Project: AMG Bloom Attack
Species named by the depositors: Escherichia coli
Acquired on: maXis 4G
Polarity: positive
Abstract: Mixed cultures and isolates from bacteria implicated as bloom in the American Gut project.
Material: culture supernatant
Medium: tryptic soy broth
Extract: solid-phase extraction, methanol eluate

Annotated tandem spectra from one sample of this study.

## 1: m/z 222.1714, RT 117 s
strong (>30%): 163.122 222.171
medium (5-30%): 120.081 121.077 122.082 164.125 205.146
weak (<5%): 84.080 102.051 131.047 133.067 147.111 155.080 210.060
Ion C11H20N5+, likely [M+H]+ of C11H19N5; structure open.
Assigned peaks: 222.171 precursor; 205.146 C11H17N4+ (loss of NH3); 163.122 C10H15N2+ (loss of CH5N3); 121.077 C7H9N2+ (loss of C4H11N3); 120.081 C8H10N+ (loss of C3H10N4); 84.080 C5H10N+ (loss of C6H10N4)

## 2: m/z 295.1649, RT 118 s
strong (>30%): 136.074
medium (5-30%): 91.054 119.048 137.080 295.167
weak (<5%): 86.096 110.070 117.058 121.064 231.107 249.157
H-Tyr-Leu-OH, C15H22N2O4, [M+H]+, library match (level 2). SMILES CC(C)CC(NC(=O)C(N)Cc1ccc(O)cc1)C(=O)O Alternative with the same formula: H-Tyr-Ile-OH (CCC(C)C(NC(=O)C(N)Cc1ccc(O)cc1)C(=O)O). (Organic acids and derivatives > Carboxylic acids and derivatives).
Assigned peaks: 295.167 precursor; 136.074 C8H10NO+ (loss of C7H13NO3); 121.064 C8H9O+ (loss of C7H14N2O3); 119.048 C8H7O+ (loss of C7H16N2O3); 91.054 C7H7+; 86.096 C5H12N+

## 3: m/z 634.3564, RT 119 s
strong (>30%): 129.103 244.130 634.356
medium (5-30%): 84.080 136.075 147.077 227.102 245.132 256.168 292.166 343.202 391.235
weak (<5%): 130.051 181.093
Ion C30H48N7O8+, likely [M+H]+ of C30H47N7O8; structure open. Likely class: Carboxylic acids and derivatives.
Assigned peaks: 634.356 precursor; 292.166 C15H22N3O3+; 181.093 C4H13N4O4+; 147.077 C5H11N2O3+; 136.075 C8H10NO+; 130.051 C5H8NO3+; 129.103 C6H13N2O+; 84.080 C5H10N+
Structure candidates for C30H47N7O8 [M+H]+, most likely first: CC(C)C(NC(=O)C(CCCCN)NC(=O)C(N)Cc1ccc(O)cc1)C(=O)N1CCCC1C(=O)NC(CCC(N)=O)C(=O)O (in silico) 21%; CC(C)C(NC(=O)C(Cc1ccc(O)cc1)NC(=O)C(N)CCCCN)C(=O)N1CCCC1C(=O)NC(CCC(N)=O)C(=O)O (in silico) 4%; other 75%

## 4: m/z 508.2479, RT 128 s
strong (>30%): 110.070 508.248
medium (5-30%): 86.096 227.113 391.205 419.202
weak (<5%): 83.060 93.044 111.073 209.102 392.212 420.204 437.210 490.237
Ion C22H34N7O7+, likely [M+H]+ of C22H33N7O7; structure open. Likely class: Polypeptides.
Assigned peaks: 508.248 precursor; 490.237 C22H32N7O6+ (loss of H2O); 437.210 C19H29N6O6+ (loss of C3H5NO); 419.202 C19H27N6O5+ (loss of C3H7NO2); 110.070 C5H8N3+; 86.096 C5H12N+; 83.060 C4H7N2+
Structure candidates for C22H33N7O7 [M+H]+, most likely first: CC(C)CC(NC(=O)CNC(=O)C1CCC(=O)N1)C(=O)NC(Cc1cnc[nH]1)C(=O)NC(C)C(=O)O (in silico) 7%; CCC(C)C(NC(=O)CNC(=O)C1CCC(=O)N1)C(=O)NC(Cc1cnc[nH]1)C(=O)NC(C)C(=O)O (in silico) 5%; other 88%

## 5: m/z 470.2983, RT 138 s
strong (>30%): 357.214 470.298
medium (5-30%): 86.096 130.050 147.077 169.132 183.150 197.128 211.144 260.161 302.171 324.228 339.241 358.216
Ion C22H40N5O6+, likely [M+H]+ of C22H39N5O6; structure open. Likely class: Polypeptides.
Assigned peaks: 470.298 precursor; 339.241 C17H31N4O3+ (loss of C5H9NO3); 324.228 C17H30N3O3+ (loss of C5H10N2O3); 302.171 C13H24N3O5+ (loss of C9H16N2O); 260.161 C11H22N3O4+; 211.144 C11H19N2O2+; 197.128 C10H17N2O2+; 183.150 C10H19N2O+; 147.077 C5H11N2O3+; 130.050 C5H8NO3+; 86.096 C5H12N+

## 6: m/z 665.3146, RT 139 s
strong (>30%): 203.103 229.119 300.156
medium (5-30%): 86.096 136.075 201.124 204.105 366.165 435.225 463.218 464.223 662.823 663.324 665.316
Ion C30H45N6O11+, likely [M+H]+ of C30H44N6O11; structure open. Likely class: Polypeptides.
Assigned peaks: 665.316 precursor; 300.156 C13H22N3O5+; 201.124 C9H17N2O3+; 136.075 C8H10NO+; 86.096 C5H12N+

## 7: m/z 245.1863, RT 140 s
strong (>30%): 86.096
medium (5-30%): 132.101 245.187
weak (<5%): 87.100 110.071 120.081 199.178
Leucylleucine, C12H24N2O3, [M+H]+, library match (level 2). SMILES CC(C)CC(N)C(=O)NC(CC(C)C)C(=O)O The isomer H-Leu-Ile-OH (CCC(C)C(NC(=O)C(N)CC(C)C)C(=O)O) fits about as well. Compound class: Carboxylic acids and derivatives.
Assigned peaks: 245.187 precursor; 132.101 C6H14NO2+ (loss of C6H11NO); 120.081 C8H10N+ (loss of C4H15NO3); 86.096 C5H12N+ (loss of C7H13NO3)

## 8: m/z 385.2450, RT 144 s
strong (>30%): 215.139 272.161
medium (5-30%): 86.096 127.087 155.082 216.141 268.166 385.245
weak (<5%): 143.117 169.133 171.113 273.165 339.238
Ion C18H33N4O5+, likely [M+H]+ of C18H32N4O5; structure open. Likely class: Polypeptides.
Assigned peaks: 385.245 precursor; 272.161 C12H22N3O4+ (loss of C6H11NO); 268.166 C13H22N3O3+ (loss of C5H11NO2); 215.139 C10H19N2O3+ (loss of C8H14N2O2); 171.113 C8H15N2O2+; 155.082 C7H11N2O2+; 127.087 C6H11N2O+; 86.096 C5H12N+
Structure candidates for C18H32N4O5 [M+H]+, most likely first: CCC(C)C(N)C(=O)NCC(=O)N1CCCC1C(=O)NC(C(=O)O)C(C)C (in silico) 11%; CC(C)CC(N)C(=O)NCC(=O)N1CCCC1C(=O)NC(C(=O)O)C(C)C (in silico) 11%; other 78%

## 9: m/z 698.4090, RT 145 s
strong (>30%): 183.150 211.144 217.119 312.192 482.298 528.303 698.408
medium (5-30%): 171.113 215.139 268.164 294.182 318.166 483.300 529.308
Ion C32H56N7O10+, likely [M+H]+ of C32H55N7O10; structure open. Likely class: Polypeptides.
Assigned peaks: 698.408 precursor; 294.182 C15H24N3O3+; 215.139 C10H19N2O3+; 211.144 C11H19N2O2+; 183.150 C10H19N2O+; 171.113 C8H15N2O2+

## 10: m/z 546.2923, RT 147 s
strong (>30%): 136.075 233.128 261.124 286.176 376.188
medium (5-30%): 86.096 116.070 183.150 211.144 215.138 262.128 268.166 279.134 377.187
Ion C27H40N5O7+, likely [M+H]+ of C27H39N5O7; structure open. Likely class: Polypeptides.
Assigned peaks: 286.176 C13H24N3O4+; 279.134 C14H19N2O4+; 268.166 C13H22N3O3+; 261.124 C14H17N2O3+; 233.128 C13H17N2O2+; 215.138 C10H19N2O3+; 211.144 C11H19N2O2+; 183.150 C10H19N2O+; 136.075 C8H10NO+; 116.070 C5H10NO2+; 86.096 C5H12N+

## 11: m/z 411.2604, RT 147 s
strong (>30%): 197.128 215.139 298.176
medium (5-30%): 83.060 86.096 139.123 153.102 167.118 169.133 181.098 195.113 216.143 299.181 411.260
Ion C20H35N4O5+, likely [M+H]+ of C20H34N4O5; structure open.
Assigned peaks: 411.260 precursor; 298.176 C14H24N3O4+ (loss of C6H11NO); 215.139 C10H19N2O3+ (loss of C10H16N2O2); 197.128 C10H17N2O2+; 195.113 C10H15N2O2+; 181.098 C9H13N2O2+; 169.133 C9H17N2O+; 167.118 C9H15N2O+; 153.102 C8H13N2O+; 139.123 C8H15N2+; 86.096 C5H12N+; 83.060 C4H7N2+

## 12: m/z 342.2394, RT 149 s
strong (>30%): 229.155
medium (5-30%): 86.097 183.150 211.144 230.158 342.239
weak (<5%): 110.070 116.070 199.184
Level 2: diprotin A | C17H31N3O4 | [M+H]+ | CCC(C)C(N)C(=O)N1CCCC1C(=O)NC(C(=O)O)C(C)CC No standard was run, so an isomer is possible. Class: Organic acids and derivatives / Carboxylic acids and derivatives.
Assigned peaks: 342.239 precursor; 229.155 C11H21N2O3+ (loss of C6H11NO); 211.144 C11H19N2O2+ (loss of C6H13NO2); 183.150 C10H19N2O+ (loss of C7H13NO3); 86.097 C5H12N+

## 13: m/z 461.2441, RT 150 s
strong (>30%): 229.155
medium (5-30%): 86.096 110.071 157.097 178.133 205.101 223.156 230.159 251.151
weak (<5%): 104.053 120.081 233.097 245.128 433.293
Ion C20H37N4O6S+, likely [M+H]+ of C20H36N4O6S; structure open. Likely class: Carboxylic acids and derivatives.
Assigned peaks: 229.155 C11H21N2O3+; 178.133 C10H16N3+; 157.097 C7H13N2O2+; 110.071 C5H8N3+; 86.096 C5H12N+
Structure candidates for C20H36N4O6S [M+H]+, most likely first: CCC(C)C(NC(=O)C1CCCN1C(=O)C(CCSC)NC(=O)C(N)C(C)O)C(=O)O (in silico) 11%; CSCCC(NC(=O)C(N)C(C)O)C(=O)N1CCCC1C(=O)NC(CC(C)C)C(=O)O (in silico) 5%; other 84%

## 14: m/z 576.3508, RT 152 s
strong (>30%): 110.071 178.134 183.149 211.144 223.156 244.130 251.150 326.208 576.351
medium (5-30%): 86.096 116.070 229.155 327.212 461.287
Ion C28H46N7O6+, likely [M+H]+ of C28H45N7O6; structure open. Likely class: Polypeptides.
Assigned peaks: 576.351 precursor; 229.155 C11H21N2O3+; 211.144 C11H19N2O2+; 183.149 C10H19N2O+; 178.134 C10H16N3+; 116.070 C5H10NO2+; 110.071 C5H8N3+; 86.096 C5H12N+
Structure candidates for C28H45N7O6 [M+H]+, most likely first: CC(C)CC(NC(=O)C1CCCN1C(=O)C(CC(C)C)NC(=O)C(N)Cc1cnc[nH]1)C(=O)N1CCCC1C(=O)O 13%; CCC(C)C(NC(=O)C1CCCN1C(=O)C(NC(=O)C(N)Cc1cnc[nH]1)C(C)CC)C(=O)N1CCCC1C(=O)O (in silico) 4%; CCC(C)C(NC(=O)C(N)Cc1cnc[nH]1)C(=O)N1CCCC1C(=O)NC(CC(C)C)C(=O)N1CCCC1C(=O)O (in silico) 3%; other 80%

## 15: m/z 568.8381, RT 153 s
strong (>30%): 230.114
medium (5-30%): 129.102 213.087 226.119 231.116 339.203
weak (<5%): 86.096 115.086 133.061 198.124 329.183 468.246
No confident match or formula.

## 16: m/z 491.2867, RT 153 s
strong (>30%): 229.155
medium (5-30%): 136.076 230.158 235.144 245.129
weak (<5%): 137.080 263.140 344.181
Composition C25H39N4O6+; not identified further. Likely class: Carboxylic acids and derivatives.
Assigned peaks: 263.140 C14H19N2O3+; 245.129 C14H17N2O2+; 235.144 C13H19N2O2+; 229.155 C11H21N2O3+; 136.076 C8H10NO+

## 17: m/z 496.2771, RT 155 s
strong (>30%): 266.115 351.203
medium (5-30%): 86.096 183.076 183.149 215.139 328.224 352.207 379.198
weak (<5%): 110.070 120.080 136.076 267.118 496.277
Ion C23H38N5O7+, likely [M+H]+ of C23H37N5O7; structure open. Likely class: Polypeptides.
Assigned peaks: 496.277 precursor; 379.198 C18H27N4O5+ (loss of C5H11NO2); 351.203 C17H27N4O4+ (loss of C6H11NO3); 215.139 C10H19N2O3+; 183.149 C10H19N2O+; 183.076 C8H11N2O3+; 136.076 C8H10NO+; 120.080 C8H10N+; 110.070 C5H8N3+; 86.096 C5H12N+
Structure candidates for C23H37N5O7 [M+H]+, most likely first: CCC(C)C(NC(=O)C1CCCN1C(=O)CNC(=O)C1CCC(=O)N1)C(=O)NC(C(=O)O)C(C)C (in silico) 15%; CC(C)CC(NC(=O)C1CCCN1C(=O)CNC(=O)C1CCC(=O)N1)C(=O)NC(C(=O)O)C(C)C (in silico) 4%; other 81%

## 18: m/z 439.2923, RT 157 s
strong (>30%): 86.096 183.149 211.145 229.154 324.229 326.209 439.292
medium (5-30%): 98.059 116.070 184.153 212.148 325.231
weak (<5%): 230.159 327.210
Ion C22H39N4O5+, likely [M+H]+ of C22H38N4O5; structure open. Likely class: Polypeptides.
Assigned peaks: 439.292 precursor; 324.229 C17H30N3O3+ (loss of C5H9NO2); 229.154 C11H21N2O3+; 211.145 C11H19N2O2+; 183.149 C10H19N2O+; 116.070 C5H10NO2+; 98.059 C5H8NO+; 86.096 C5H12N+
Structure candidates for C22H38N4O5 [M+H]+, most likely first: CC(C)CC(N)C(=O)N1CCCC1C(=O)NC(CC(C)C)C(=O)N1CCCC1C(=O)O (in silico) 7%; CCC(C)C(N)C(=O)N1CCCC1C(=O)NC(CC(C)C)C(=O)N1CCCC1C(=O)O (in silico) 4%; CCC(C)C(NC(=O)C1CCCN1C(=O)C(N)CC(C)C)C(=O)N1CCCC1C(=O)O (in silico) 3%; other 86%

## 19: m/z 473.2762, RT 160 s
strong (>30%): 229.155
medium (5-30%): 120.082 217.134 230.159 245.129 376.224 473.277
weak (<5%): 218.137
Ion C25H37N4O5+, likely [M+H]+ of C25H36N4O5; structure open. Likely class: Polypeptides.
Assigned peaks: 473.277 precursor; 376.224 C20H30N3O4+ (loss of C5H7NO); 245.129 C14H17N2O2+; 229.155 C11H21N2O3+; 217.134 C13H17N2O+; 120.082 C8H10N+
Structure candidates for C25H36N4O5 [M+H]+, most likely first: CCC(C)C(NC(=O)C1CCCN1C(=O)C(Cc1ccccc1)NC(=O)C1CCCN1)C(=O)O (in silico) 19%; CC(C)CC(NC(=O)C1CCCN1C(=O)C(Cc1ccccc1)NC(=O)C1CCCN1)C(=O)O (in silico) 3%; other 78%

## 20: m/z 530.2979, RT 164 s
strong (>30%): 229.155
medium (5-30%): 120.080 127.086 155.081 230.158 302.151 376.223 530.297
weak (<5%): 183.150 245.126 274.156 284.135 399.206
Ion C27H40N5O6+, likely [M+H]+ of C27H39N5O6; structure open. Likely class: Polypeptides.
Assigned peaks: 530.297 precursor; 302.151 C16H20N3O3+; 229.155 C11H21N2O3+; 155.081 C7H11N2O2+; 127.086 C6H11N2O+; 120.080 C8H10N+
Structure candidates for C27H39N5O6 [M+H]+, most likely first: CCC(C)C(NC(=O)C1CCCN1C(=O)C(Cc1ccccc1)NC(=O)C1CCCN1C(=O)CN)C(=O)O 49%; CC(C)CC(NC(=O)C1CCCN1C(=O)C(Cc1ccccc1)NC(=O)C1CCCN1C(=O)CN)C(=O)O 21%; other 30%

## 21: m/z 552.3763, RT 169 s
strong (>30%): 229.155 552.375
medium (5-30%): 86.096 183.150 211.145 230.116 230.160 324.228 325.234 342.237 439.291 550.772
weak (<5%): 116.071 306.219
Ion C28H50N5O6+, likely [M+H]+ of C28H49N5O6; structure open.
Assigned peaks: 552.375 precursor; 324.228 C17H30N3O3+; 306.219 C17H28N3O2+; 229.155 C11H21N2O3+; 211.145 C11H19N2O2+; 183.150 C10H19N2O+; 116.071 C5H10NO2+; 86.096 C5H12N+
Structure candidates for C28H49N5O6 [M+H]+, most likely first: CC(C)CC(N)C(=O)N1CCCC1C(=O)NC(CC(C)C)C(=O)N1CCCC1C(=O)NC(CC(C)C)C(=O)O 33%; CCC(C)C(N)C(=O)N1CCCC1C(=O)NC(C(=O)N1CCCC1C(=O)NC(C(=O)O)C(C)CC)C(C)CC (in silico) 10%; other 57%

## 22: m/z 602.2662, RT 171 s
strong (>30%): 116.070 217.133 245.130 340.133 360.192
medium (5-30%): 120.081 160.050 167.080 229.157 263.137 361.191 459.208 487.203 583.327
Ion C29H40N5O7S+, likely [M+H]+ of C29H39N5O7S; structure open. Likely class: Polypeptides.
Assigned peaks: 487.203 C24H31N4O5S+ (loss of C5H9NO2); 217.133 C13H17N2O+; 160.050 C8H6N3O+; 120.081 C8H10N+; 116.070 C5H10NO2+
Structure candidates for C29H39N5O7S [M+H]+, most likely first: CSCCC(NC(=O)C1CCC(=O)N1)C(=O)N1CCCC1C(=O)NC(Cc1ccccc1)C(=O)N1CCCC1C(=O)O (in silico) 21%; other 79%

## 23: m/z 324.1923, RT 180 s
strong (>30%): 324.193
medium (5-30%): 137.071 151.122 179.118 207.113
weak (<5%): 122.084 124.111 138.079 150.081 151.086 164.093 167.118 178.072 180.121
Ion C16H26N3O4+, likely [M+H]+ of C16H25N3O4; structure open. Likely class: Carboxylic acids and derivatives.
Assigned peaks: 324.193 precursor; 207.113 C11H15N2O2+ (loss of C5H11NO2); 179.118 C10H15N2O+ (loss of C6H11NO3); 167.118 C9H15N2O+ (loss of C7H11NO3); 164.093 C6H14NO4+ (loss of C10H12N2); 151.122 C9H15N2+ (loss of C7H11NO4); 151.086 C8H11N2O+ (loss of C8H15NO3); 137.071 C7H9N2O+ (loss of C9H17NO3); 124.111 C8H14N+

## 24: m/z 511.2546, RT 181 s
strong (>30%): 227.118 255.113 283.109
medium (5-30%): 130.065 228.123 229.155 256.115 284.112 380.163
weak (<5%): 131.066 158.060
Ion C27H35N4O6+, likely [M+H]+ of C27H34N4O6; structure open.
Assigned peaks: 283.109 C16H15N2O3+; 255.113 C15H15N2O2+; 229.155 C11H21N2O3+; 227.118 C14H15N2O+; 130.065 C9H8N+

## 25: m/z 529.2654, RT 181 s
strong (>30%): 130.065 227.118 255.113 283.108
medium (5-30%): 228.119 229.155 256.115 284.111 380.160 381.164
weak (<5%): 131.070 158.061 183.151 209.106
Composition C27H37N4O7+; not identified further. This ion alone may not settle the call.
Assigned peaks: 380.160 C21H22N3O4+ (loss of C6H15NO3); 283.108 C16H15N2O3+; 255.113 C15H15N2O2+; 229.155 C11H21N2O3+; 227.118 C14H15N2O+; 209.106 C14H13N2+; 130.065 C9H8N+

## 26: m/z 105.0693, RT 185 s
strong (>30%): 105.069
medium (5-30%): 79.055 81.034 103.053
Composition C8H9+; not identified further.
Assigned peaks: 105.069 precursor; 79.055 C6H7+ (loss of C2H2)

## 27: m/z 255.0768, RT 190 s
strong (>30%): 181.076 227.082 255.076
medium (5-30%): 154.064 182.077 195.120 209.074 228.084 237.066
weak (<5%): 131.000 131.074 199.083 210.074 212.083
Ion C14H11N2O3+, likely [M+H]+ of C14H10N2O3; structure open.
Assigned peaks: 255.076 precursor; 237.066 C14H9N2O2+ (loss of H2O); 227.082 C13H11N2O2+ (loss of CO); 181.076 C12H9N2+ (loss of C2H2O3); 154.064 C11H8N+ (loss of C3H3NO3)
Structure candidates for C14H10N2O3 [M+H]+, most likely first: 9H-Pyrido(3,4-b)indole-3-carboxylic acid, 1-acetyl-, CC(=O)c1nc(C(=O)O)cc2c1[nH]c1ccccc12 15%; O=C(O)c1cc2c([nH]c3ccccc32)c(C=CO)n1 (in silico) 10%; other 75%

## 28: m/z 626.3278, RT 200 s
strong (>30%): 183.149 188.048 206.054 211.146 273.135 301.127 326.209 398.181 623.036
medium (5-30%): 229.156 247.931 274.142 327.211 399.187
Ion C31H44N7O7+, likely [M+H]+ of C31H43N7O7; structure open. Likely class: Carboxylic acids and derivatives.
Assigned peaks: 229.156 C11H21N2O3+; 211.146 C16H19+; 183.149 C10H19N2O+

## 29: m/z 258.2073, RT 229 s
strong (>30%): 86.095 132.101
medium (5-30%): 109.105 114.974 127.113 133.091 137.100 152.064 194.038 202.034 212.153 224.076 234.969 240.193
Ion C14H28NO3+, likely [M+H]+ of C14H27NO3; structure open. Likely class: Carboxylic acids and derivatives.
Assigned peaks: 240.193 C14H26NO2+ (loss of H2O); 132.101 C6H14NO2+ (loss of C8H14O); 127.113 C8H15O+ (loss of C6H13NO2); 86.095 C5H12N+ (loss of C9H16O3)
Structure candidates for C14H27NO3 [M+H]+, most likely first: Leu-C8:0, CCCCCCCC(=O)NC(CC(C)C)C(=O)O 8%; 2-(octanoylamino)hexanoic acid, CCCCCCCC(=O)NC(CCCC)C(=O)O 6%; other 86%

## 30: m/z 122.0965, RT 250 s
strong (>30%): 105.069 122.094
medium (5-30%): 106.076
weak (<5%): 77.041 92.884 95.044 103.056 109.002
Composition C8H12N+; not identified further. Likely class: Benzene and substituted derivatives.
Assigned peaks: 105.069 C8H9+ (loss of NH3)

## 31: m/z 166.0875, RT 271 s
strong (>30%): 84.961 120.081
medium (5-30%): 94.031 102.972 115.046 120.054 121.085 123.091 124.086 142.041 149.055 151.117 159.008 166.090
Ion C9H12NO2+, likely [M+H]+ of C9H11NO2; structure open.
Assigned peaks: 120.081 C8H10N+ (loss of CH2O2)

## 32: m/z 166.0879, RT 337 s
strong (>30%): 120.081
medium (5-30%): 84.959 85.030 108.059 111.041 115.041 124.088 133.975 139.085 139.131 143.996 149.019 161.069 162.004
Ion C9H12NO2+, likely [M+H]+ of C9H11NO2; structure open.
Assigned peaks: 120.081 C8H10N+ (loss of CH2O2)
Structure candidates for C9H8O2 [M+NH4]+, most likely first: Cinnamic acid, O=C(O)C=Cc1ccccc1 15%; other 85%

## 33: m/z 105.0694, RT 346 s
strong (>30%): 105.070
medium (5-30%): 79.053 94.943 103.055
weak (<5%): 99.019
Composition C8H9+; not identified further.
Assigned peaks: 105.070 precursor; 79.053 C6H7+ (loss of C2H2)

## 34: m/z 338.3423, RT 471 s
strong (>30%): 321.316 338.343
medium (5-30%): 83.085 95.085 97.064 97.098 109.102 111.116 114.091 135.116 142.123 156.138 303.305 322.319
Ion C22H44NO+, likely [M+H]+ of C22H43NO; structure open. Likely class: Fatty Acyls.
Assigned peaks: 338.343 precursor; 321.316 C22H41O+ (loss of NH3); 303.305 C22H39+ (loss of H2O + NH3); 156.138 C9H18NO+ (loss of C13H26); 142.123 C8H16NO+ (loss of C14H28); 135.116 C10H15+; 114.091 C6H12NO+; 111.116 C8H15+; 109.102 C8H13+; 97.064 C6H9O+; 95.085 C7H11+; 83.085 C6H11+

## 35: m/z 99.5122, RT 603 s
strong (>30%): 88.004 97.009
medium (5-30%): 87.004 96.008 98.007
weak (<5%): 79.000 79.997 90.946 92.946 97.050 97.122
No annotation.

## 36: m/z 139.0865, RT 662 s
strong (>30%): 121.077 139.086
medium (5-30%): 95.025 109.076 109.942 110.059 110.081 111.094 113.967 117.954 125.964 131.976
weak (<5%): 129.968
Ion C7H11N2O+, likely [M+H]+ of C7H10N2O; structure open.
Assigned peaks: 139.086 precursor; 121.077 C7H9N2+ (loss of H2O); 110.059 C6H8NO+ (loss of CH3N); 109.076 C6H9N2+ (loss of CH2O); 95.025 C4H3N2O+ (loss of C3H8)
Structure candidates for C7H10N2O [M+H]+, most likely first: 3,4,5,6-tetrahydro-2H-cyclopenta[c]pyrazole-3a-carbaldehyde, O=CC12CCCC1=NNC2 14%; (3-amino-5-methyl-4-pyridinyl)methanol, Cc1cncc(N)c1CO 9%; 2-(4,5-dihydro-1H-imidazol-2-yl)but-3-enal, C=CC(C=O)C1=NCCN1 8%; 2-(2,5-dimethyl-1H-imidazol-4-yl)acetaldehyde, Cc1nc(CC=O)c(C)[nH]1 6%; other 63%
